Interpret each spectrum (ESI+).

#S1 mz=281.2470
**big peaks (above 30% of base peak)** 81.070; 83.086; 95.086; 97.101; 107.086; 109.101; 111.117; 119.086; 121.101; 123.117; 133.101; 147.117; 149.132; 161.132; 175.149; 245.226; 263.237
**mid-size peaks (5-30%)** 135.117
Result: Composition C18H33O2+; not identified further. Eluted at 6.4 min.
Peak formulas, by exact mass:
- 263.237 C18H31O+ (H2O lost)
- 245.226 C18H29+ (2 H2O lost)
- 149.132 C11H17+ (C7H16O2 lost)
- 147.117 C11H15+ (C7H18O2 lost)
- 135.117 C10H15+ (C8H18O2 lost)
- 133.101 C10H13+ (C8H20O2 lost)
- 123.117 C9H15+ (C9H18O2 lost)
- 121.101 C9H13+ (C9H20O2 lost)
- 119.086 C9H11+ (C9H22O2 lost)
- 111.117 C8H15+ (C10H18O2 lost)
- 109.101 C8H13+ (C10H20O2 lost)
- 107.086 C8H11+ (C10H22O2 lost)
- 97.101 C7H13+ (C11H20O2 lost)
- 95.086 C7H11+ (C11H22O2 lost)
- 83.086 C6H11+ (C12H22O2 lost)
- 81.070 C6H9+

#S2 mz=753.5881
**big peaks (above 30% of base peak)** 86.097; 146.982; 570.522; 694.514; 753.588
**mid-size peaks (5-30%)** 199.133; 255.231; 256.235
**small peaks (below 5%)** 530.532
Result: [M+Na]+ of SM 36:1;O2, C41H83N2O6P. Eluted at 6.9 min.
Peak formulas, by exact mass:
- 753.588 precursor
- 694.514 C38H74NNaO6P+ (C3H9N lost)
- 570.522 C36H69NNaO2+ (C5H14NO4P lost)
- 255.231 C16H31O2+
- 146.982 C2H5NaO4P+
- 86.097 C5H12N+

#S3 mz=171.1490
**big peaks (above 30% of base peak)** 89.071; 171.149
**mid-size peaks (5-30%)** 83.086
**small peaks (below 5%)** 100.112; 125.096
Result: C9H19N2O+; most likely C9H18N2O as [M+H]+. No structure assigned. Eluted at 7.0 min.
Structure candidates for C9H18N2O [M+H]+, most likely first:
- 2-amino-N-cyclohexylpropanamide, CC(N)C(=O)NC1CCCCC1 0.08
- 2-(methylamino)-N-(1-methylcyclopentyl)acetamide, CNCC(=O)NC1(C)CCCC1 0.04
- 1-Cyclohexyl-3-ethylurea, CCNC(=O)NC1CCCCC1 0.04
- not listed 0.84
Peak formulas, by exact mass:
- 171.149 precursor
- 125.096 C8H13O+ (CH6N2 lost)
- 100.112 C6H14N+ (C3H5NO lost)
- 89.071 C3H9N2O+ (C6H10 lost)
- 83.086 C6H11+ (C3H8N2O lost)

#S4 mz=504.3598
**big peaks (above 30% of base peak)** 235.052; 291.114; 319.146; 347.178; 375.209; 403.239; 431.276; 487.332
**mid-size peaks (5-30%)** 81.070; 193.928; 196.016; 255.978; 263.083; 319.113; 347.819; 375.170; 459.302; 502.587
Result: Composition C30H51NO3P+; not identified further. This ion alone may not settle the call. Eluted at 7.5 min.
Peak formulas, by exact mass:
- 487.332 C30H48O3P+ (NH3 lost)
- 459.302 C28H44O3P+ (C2H7N lost)
- 403.239 C24H36O3P+ (C6H15N lost)
- 375.209 C22H32O3P+ (C8H19N lost)
- 347.178 C20H28O3P+ (C10H23N lost)
- 319.146 C18H24O3P+ (C12H27N lost)
- 291.114 C16H20O3P+
- 263.083 C14H16O3P+
- 235.052 C12H12O3P+
- 196.016 C8H7NO3P+
- 81.070 C6H9+

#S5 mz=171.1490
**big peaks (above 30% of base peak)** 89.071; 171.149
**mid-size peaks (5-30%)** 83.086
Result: C9H19N2O+; most likely C9H18N2O as [M+H]+. No structure assigned. Eluted at 7.9 min.
Structure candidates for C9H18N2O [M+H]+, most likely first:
- 2-amino-N-cyclohexylpropanamide, CC(N)C(=O)NC1CCCCC1 0.08
- 2-(methylamino)-N-(1-methylcyclopentyl)acetamide, CNCC(=O)NC1(C)CCCC1 0.04
- 1-Cyclohexyl-3-ethylurea, CCNC(=O)NC1CCCCC1 0.04
- not listed 0.84
Peak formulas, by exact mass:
- 171.149 precursor
- 89.071 C3H9N2O+ (C6H10 lost)
- 83.086 C6H11+ (C3H8N2O lost)

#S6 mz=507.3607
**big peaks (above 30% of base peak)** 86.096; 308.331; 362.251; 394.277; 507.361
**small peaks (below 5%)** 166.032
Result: Formula C29H50N2O3S ([M+H]+), rings plus double bonds: 6. No structure assigned. Eluted at 8.0 min.
Peak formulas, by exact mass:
- 507.361 precursor
- 394.277 C23H40NO2S+ (C6H11NO lost)
- 362.251 C22H36NOS+ (C7H15NO2 lost)
- 308.331 C21H42N+ (C8H9NO3S lost)
- 166.032 C8H8NOS+
- 86.096 C5H12N+

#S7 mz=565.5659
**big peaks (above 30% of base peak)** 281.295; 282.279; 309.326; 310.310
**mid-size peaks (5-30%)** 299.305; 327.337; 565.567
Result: Composition C36H73N2O2+; not identified further. Likely class: Fatty Acyls. Eluted at 8.1 min.
Peak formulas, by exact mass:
- 565.567 precursor
- 327.337 C20H43N2O+
- 310.310 C20H40NO+
- 309.326 C20H41N2+
- 299.305 C18H39N2O+
- 282.279 C18H36NO+
- 281.295 C18H37N2+

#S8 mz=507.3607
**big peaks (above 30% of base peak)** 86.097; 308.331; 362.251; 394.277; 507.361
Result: Formula C29H50N2O3S ([M+H]+), rings plus double bonds: 6. No structure assigned. Eluted at 8.2 min.
Peak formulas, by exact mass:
- 507.361 precursor
- 394.277 C23H40NO2S+ (C6H11NO lost)
- 362.251 C22H36NOS+ (C7H15NO2 lost)
- 308.331 C21H42N+ (C8H9NO3S lost)
- 86.097 C5H12N+

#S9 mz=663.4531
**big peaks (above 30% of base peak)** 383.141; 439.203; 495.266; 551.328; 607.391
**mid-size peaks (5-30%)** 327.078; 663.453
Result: Tris(2,4-di-tert-butylphenyl)phosphate, C42H63O4P, [M+H]+, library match (level 2). SMILES CC(C)(C)c1ccc(OP(=O)(Oc2ccc(C(C)(C)C)cc2C(C)(C)C)Oc2ccc(C(C)(C)C)cc2C(C)(C)C)c(C(C)(C)C)c1. (Organic acids and derivatives > Organic phosphoric acids and derivatives). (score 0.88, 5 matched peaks). Eluted at 8.6 min.
Peak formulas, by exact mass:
- 663.453 precursor
- 607.391 C38H56O4P+ (C4H8 lost)
- 551.328 C34H48O4P+ (C8H16 lost)
- 495.266 C30H40O4P+ (C12H24 lost)
- 439.203 C26H32O4P+
- 383.141 C22H24O4P+

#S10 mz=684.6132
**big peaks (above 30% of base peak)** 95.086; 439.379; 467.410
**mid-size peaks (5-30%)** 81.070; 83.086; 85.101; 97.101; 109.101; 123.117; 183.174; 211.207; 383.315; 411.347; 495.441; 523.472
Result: Lipid: TG 38:0 (C41H78O6, [M+NH4]+). Sum composition; the individual chains are not resolved. Eluted at 9.1 min.
Peak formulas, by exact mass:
- 523.472 C33H63O4+ (C8H19NO2 lost)
- 495.441 C31H59O4+ (C10H23NO2 lost)
- 467.410 C29H55O4+
- 439.379 C27H51O4+
- 411.347 C25H47O4+
- 383.315 C23H43O4+
- 183.174 C12H23O+
- 123.117 C9H15+
- 109.101 C8H13+
- 97.101 C7H13+
- 95.086 C7H11+
- 85.101 C6H13+
- 83.086 C6H11+
- 81.070 C6H9+

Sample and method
Species: Homo sapiens
Acquired on: Q Exactive
Preparation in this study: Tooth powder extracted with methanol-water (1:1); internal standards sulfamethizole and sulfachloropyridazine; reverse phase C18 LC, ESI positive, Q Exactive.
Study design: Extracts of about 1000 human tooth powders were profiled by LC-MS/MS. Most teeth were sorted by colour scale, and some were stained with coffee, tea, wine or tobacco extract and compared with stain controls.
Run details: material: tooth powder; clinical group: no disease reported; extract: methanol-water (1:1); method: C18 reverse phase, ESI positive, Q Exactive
Title: phase2 1000 teeth
